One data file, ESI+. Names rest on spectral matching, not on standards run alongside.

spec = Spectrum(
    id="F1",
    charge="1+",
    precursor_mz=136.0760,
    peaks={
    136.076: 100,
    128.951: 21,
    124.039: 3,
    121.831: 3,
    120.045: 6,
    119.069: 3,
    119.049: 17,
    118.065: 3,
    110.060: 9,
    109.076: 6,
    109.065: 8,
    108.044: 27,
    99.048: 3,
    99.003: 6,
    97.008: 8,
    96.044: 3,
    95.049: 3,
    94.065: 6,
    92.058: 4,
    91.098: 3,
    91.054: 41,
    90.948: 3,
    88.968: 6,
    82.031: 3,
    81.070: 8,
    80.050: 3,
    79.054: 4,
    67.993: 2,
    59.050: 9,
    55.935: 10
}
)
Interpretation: Composition C8H10NO+; not identified further. Retention time: 0.4 min.
Peaks: m/z 59.050 C3H7O+ loss of C5H3N; m/z 79.054 C6H7+ loss of C2H3NO; m/z 80.050 C5H6N+ loss of C3H4O; m/z 81.070 C6H9+ loss of C2HNO; m/z 91.054 C7H7+ loss of CH3NO; m/z 94.065 C6H8N+ loss of C2H2O; m/z 95.049 C6H7O+ loss of C2H3N; m/z 96.044 C5H6NO+ loss of C3H4; m/z 108.044 C6H6NO+ loss of C2H4; m/z 109.065 C7H9O+ loss of HCN; m/z 110.060 C6H8NO+ loss of C2H2; m/z 118.065 C8H8N+ loss of H2O; m/z 119.049 C8H7O+ loss of NH3; m/z 120.045 C7H6NO+ loss of CH4; m/z 136.076 C8H10NO+ (precursor)

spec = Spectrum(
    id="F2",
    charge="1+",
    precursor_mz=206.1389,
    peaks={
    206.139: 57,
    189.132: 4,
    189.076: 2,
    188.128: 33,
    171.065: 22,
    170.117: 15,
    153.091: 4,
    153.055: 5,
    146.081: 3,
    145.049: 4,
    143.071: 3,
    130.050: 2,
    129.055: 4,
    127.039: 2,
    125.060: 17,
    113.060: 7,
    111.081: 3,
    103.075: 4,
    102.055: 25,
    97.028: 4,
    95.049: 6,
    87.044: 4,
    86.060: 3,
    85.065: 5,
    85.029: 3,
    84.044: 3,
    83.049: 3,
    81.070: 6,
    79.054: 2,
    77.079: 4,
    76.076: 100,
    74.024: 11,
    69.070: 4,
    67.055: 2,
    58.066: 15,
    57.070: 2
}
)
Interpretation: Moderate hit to Dexpanthenol, C(O)(C(=O)NCCCO)C(C)(C)CO; C9H19NO4 as [M+H]+. The formula is firmer than the structure. Belongs to Lipids and lipid-like molecules > Fatty Acyls. Retention time: 0.3 min.
Peaks: m/z 57.070 C4H9+ loss of C5H11NO4; m/z 58.066 C3H8N+ loss of C6H12O4; m/z 67.055 C5H7+ loss of C4H13NO4; m/z 69.070 C5H9+ loss of C4H11NO4; m/z 74.024 C2H4NO2+ loss of C7H16O2; m/z 76.076 C3H10NO+ loss of C6H10O3; m/z 83.049 C5H7O+ loss of C4H13NO3; m/z 84.044 C4H6NO+ loss of C5H14O3; m/z 85.065 C5H9O+ loss of C4H11NO3; m/z 86.060 C4H8NO+ loss of C5H12O3; m/z 95.049 C6H7O+ loss of C3H13NO3; m/z 102.055 C4H8NO2+ loss of C5H12O2; m/z 103.075 C5H11O2+ loss of C4H9NO2; m/z 113.060 C6H9O2+ loss of C3H11NO2; m/z 170.117 C9H16NO2+ loss of 2 H2O; m/z 188.128 C9H18NO3+ loss of H2O; m/z 206.139 C9H20NO4+ (precursor)

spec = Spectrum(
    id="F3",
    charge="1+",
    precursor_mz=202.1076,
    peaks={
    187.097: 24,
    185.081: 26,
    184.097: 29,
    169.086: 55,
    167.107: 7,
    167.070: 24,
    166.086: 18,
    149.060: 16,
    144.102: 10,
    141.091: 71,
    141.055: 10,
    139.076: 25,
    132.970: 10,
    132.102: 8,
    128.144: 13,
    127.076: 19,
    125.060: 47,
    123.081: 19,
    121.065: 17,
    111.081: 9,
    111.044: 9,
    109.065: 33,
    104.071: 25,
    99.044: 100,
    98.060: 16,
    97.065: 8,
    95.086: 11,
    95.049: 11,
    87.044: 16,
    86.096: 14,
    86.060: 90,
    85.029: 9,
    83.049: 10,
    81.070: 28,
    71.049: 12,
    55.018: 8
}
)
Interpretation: Ion formula probably C9H16NO4+. Retention time: 0.5 min.
Peaks: m/z 55.018 C3H3O+ loss of C6H13NO3; m/z 71.049 C4H7O+ loss of C5H9NO3; m/z 81.070 C6H9+ loss of C3H7NO4; m/z 83.049 C5H7O+ loss of C4H9NO3; m/z 85.029 C4H5O2+ loss of C5H11NO2; m/z 86.060 C4H8NO+ loss of C5H8O3; m/z 86.096 C5H12N+ loss of C4H4O4; m/z 87.044 C4H7O2+ loss of C5H9NO2; m/z 95.049 C6H7O+ loss of C3H9NO3; m/z 95.086 C7H11+ loss of C2H5NO4; m/z 97.065 C6H9O+ loss of C3H7NO3; m/z 98.060 C5H8NO+ loss of C4H8O3; m/z 99.044 C5H7O2+ loss of C4H9NO2; m/z 104.071 C4H10NO2+ loss of C5H6O2; m/z 109.065 C7H9O+ loss of C2H7NO3; m/z 111.044 C6H7O2+ loss of C3H9NO2; m/z 111.081 C7H11O+ loss of C2H5NO3; m/z 121.065 C8H9O+ loss of CH7NO3; m/z 123.081 C8H11O+ loss of CH5NO3; m/z 125.060 C7H9O2+ loss of C2H7NO2; m/z 127.076 C7H11O2+ loss of C2H5NO2; m/z 132.102 C6H14NO2+ loss of C3H2O2; m/z 139.076 C8H11O2+ loss of CH5NO2; m/z 141.055 C7H9O3+ loss of C2H7NO; m/z 141.091 C8H13O2+ loss of CH3NO2; m/z 144.102 C7H14NO2+ loss of C2H2O2; m/z 149.060 C9H9O2+ loss of 2 H2O + NH3; m/z 166.086 C9H12NO2+ loss of 2 H2O; m/z 167.070 C9H11O3+ loss of H2O + NH3; m/z 184.097 C9H14NO3+ loss of H2O; m/z 185.081 C9H13O4+ loss of NH3

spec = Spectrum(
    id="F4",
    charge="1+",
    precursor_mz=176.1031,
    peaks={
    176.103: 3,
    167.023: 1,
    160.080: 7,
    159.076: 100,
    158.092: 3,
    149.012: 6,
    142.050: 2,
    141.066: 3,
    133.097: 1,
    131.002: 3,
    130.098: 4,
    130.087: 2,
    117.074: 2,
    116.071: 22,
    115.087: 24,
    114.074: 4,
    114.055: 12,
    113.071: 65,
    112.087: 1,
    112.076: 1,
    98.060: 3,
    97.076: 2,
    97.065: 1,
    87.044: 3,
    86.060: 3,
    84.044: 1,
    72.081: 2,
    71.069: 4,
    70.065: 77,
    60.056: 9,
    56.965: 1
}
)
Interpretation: [M+H]+, C6H13N3O3, O=C(O)C(N)CCCNC(N)=O, Citrulline [level 2]. (Carboxylic acids and derivatives). Retention time: 0.3 min.
Peaks: m/z 70.065 C4H8N+ loss of C2H6N2O3; m/z 86.060 C4H8NO+ loss of C2H6N2O2; m/z 97.076 C5H9N2+ loss of CH5NO3; m/z 113.071 C5H9N2O+ loss of CH5NO2; m/z 114.055 C5H8NO2+ loss of CH6N2O; m/z 115.087 C5H11N2O+ loss of CH3NO2; m/z 116.071 C5H10NO2+ loss of CH4N2O; m/z 130.098 C5H12N3O+ loss of CH2O2; m/z 133.097 C5H13N2O2+ loss of HNCO; m/z 141.066 C6H9N2O2+ loss of H2O + NH3; m/z 159.076 C6H11N2O3+ loss of NH3; m/z 176.103 C6H14N3O3+ (precursor)

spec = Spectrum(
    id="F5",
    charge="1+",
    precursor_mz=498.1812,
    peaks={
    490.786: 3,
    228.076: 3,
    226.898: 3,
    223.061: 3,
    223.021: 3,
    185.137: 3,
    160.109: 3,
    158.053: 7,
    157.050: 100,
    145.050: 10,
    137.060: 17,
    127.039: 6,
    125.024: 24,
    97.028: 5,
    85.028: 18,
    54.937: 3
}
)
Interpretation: Ion C19H32NO14+, likely [M+NH4]+ of C19H28O14; structure open. Retention time: 0.4 min.
Peaks: m/z 85.028 C4H5O2+; m/z 97.028 C5H5O2+; m/z 125.024 C6H5O3+; m/z 127.039 C6H7O3+; m/z 137.060 C8H9O2+; m/z 145.050 C6H9O4+; m/z 157.050 C7H9O4+
Structure candidates for C19H28O14 [M+NH4]+, most likely first: COc1cc(OC2OC(COC3OC(CO)C(O)C(O)C3O)C(O)C(O)C2O)cc(O)c1O (in silico): 0.09; COc1c(O)cc(OC2OC(COC3OC(CO)C(O)C(O)C3O)C(O)C(O)C2O)cc1O (in silico): 0.04; not listed: 0.87

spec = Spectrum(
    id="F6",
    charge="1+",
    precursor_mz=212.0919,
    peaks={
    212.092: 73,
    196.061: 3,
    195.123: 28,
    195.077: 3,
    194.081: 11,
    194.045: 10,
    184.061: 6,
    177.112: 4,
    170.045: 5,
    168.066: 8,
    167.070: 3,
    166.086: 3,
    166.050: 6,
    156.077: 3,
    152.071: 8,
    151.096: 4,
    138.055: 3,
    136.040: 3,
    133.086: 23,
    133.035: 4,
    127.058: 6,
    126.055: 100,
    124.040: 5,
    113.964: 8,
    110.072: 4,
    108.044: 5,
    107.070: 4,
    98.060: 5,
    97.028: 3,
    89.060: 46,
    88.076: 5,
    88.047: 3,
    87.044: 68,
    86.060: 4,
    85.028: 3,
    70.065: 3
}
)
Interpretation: Composition C10H14NO4+; not identified further. Retention time: 0.3 min.
Peaks: m/z 86.060 C4H8NO+ loss of C6H6O3; m/z 87.044 C4H7O2+ loss of C6H7NO2; m/z 88.076 C4H10NO+ loss of C6H4O3; m/z 89.060 C4H9O2+ loss of C6H5NO2; m/z 98.060 C5H8NO+ loss of C5H6O3; m/z 108.044 C6H6NO+ loss of C4H8O3; m/z 124.040 C6H6NO2+ loss of C4H8O2; m/z 126.055 C6H8NO2+ loss of C4H6O2; m/z 152.071 C8H10NO2+ loss of C2H4O2; m/z 166.050 C8H8NO3+ loss of C2H6O; m/z 168.066 C8H10NO3+ loss of C2H4O; m/z 170.045 C7H8NO4+ loss of C3H6; m/z 184.061 C8H10NO4+ loss of C2H4; m/z 194.081 C10H12NO3+ loss of H2O; m/z 212.092 C10H14NO4+ (precursor)

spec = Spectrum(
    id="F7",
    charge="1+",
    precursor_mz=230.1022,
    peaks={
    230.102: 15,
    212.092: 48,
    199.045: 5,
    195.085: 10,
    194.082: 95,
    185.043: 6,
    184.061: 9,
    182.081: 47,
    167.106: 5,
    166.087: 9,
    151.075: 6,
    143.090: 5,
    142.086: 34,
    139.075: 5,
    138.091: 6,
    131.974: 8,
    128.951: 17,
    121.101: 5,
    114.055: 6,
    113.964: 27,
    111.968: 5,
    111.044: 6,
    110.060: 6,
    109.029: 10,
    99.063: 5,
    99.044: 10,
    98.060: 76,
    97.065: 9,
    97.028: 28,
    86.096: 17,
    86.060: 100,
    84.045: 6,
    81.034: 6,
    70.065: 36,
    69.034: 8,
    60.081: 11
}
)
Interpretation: Composition C10H16NO5+; not identified further. Retention time: 0.4 min.
Peaks: m/z 60.081 C3H10N+ loss of C7H6O5; m/z 69.034 C4H5O+ loss of C6H11NO4; m/z 70.065 C4H8N+ loss of C6H8O5; m/z 81.034 C5H5O+ loss of C5H11NO4; m/z 84.045 C4H6NO+ loss of C6H10O4; m/z 86.060 C4H8NO+ loss of C6H8O4; m/z 86.096 C5H12N+ loss of C5H4O5; m/z 97.028 C5H5O2+ loss of C5H11NO3; m/z 97.065 C6H9O+ loss of C4H7NO4; m/z 98.060 C5H8NO+ loss of C5H8O4; m/z 99.044 C5H7O2+ loss of C5H9NO3; m/z 109.029 C6H5O2+ loss of C4H11NO3; m/z 110.060 C6H8NO+ loss of C4H8O4; m/z 111.044 C6H7O2+ loss of C4H9NO3; m/z 114.055 C5H8NO2+ loss of C5H8O3; m/z 121.101 C9H13+ loss of CH3NO5; m/z 138.091 C8H12NO+ loss of C2H4O4; m/z 139.075 C8H11O2+ loss of C2H5NO3; m/z 142.086 C7H12NO2+ loss of C3H4O3; m/z 151.075 C9H11O2+ loss of CH5NO3; m/z 166.087 C9H12NO2+ loss of CH2O2 + H2O; m/z 182.081 C9H12NO3+ loss of CH4O2; m/z 184.061 C8H10NO4+ loss of C2H6O; m/z 194.082 C10H12NO3+ loss of 2 H2O; m/z 212.092 C10H14NO4+ loss of H2O; m/z 230.102 C10H16NO5+ (precursor)

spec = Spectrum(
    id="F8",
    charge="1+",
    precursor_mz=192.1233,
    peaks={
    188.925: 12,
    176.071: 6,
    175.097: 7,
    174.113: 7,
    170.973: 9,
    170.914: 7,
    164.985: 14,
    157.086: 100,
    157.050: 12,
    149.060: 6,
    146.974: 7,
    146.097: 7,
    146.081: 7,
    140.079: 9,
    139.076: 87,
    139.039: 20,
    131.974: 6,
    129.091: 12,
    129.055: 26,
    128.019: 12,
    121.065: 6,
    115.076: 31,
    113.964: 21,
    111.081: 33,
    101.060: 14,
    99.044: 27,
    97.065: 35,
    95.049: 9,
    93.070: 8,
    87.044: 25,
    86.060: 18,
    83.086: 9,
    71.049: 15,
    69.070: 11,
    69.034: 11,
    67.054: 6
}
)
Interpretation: Ion C8H18NO4+, likely [M+NH4]+ of C8H14O4; structure open. Retention time: 0.4 min.
Peaks: m/z 67.054 C5H7+ loss of C3H11NO4; m/z 69.034 C4H5O+ loss of C4H13NO3; m/z 69.070 C5H9+ loss of C3H9NO4; m/z 71.049 C4H7O+ loss of C4H11NO3; m/z 83.086 C6H11+ loss of C2H7NO4; m/z 87.044 C4H7O2+ loss of C4H11NO2; m/z 93.070 C7H9+ loss of CH9NO4; m/z 95.049 C6H7O+ loss of C2H11NO3; m/z 97.065 C6H9O+ loss of C2H9NO3; m/z 99.044 C5H7O2+ loss of C3H11NO2; m/z 101.060 C5H9O2+ loss of C3H9NO2; m/z 111.081 C7H11O+ loss of CH7NO3; m/z 115.076 C6H11O2+ loss of C2H7NO2; m/z 121.065 C8H9O+ loss of H9NO3; m/z 129.055 C6H9O3+ loss of C2H9NO; m/z 129.091 C7H13O2+ loss of CH5NO2; m/z 139.076 C8H11O2+ loss of 2 H2O + NH3; m/z 157.086 C8H13O3+ loss of H2O + NH3; m/z 174.113 C8H16NO3+ loss of H2O; m/z 175.097 C8H15O4+ loss of NH3

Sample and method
Source: Homo sapiens
Instrument: Q Exactive
Preparation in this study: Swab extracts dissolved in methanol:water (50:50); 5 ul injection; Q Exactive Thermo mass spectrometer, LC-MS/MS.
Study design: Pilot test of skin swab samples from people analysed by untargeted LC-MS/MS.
Material: skin swab
Extract: methanol:water (50:50)
Method: Q Exactive, LC-MS/MS
Data set: CMI Loreal pilot swab samples test
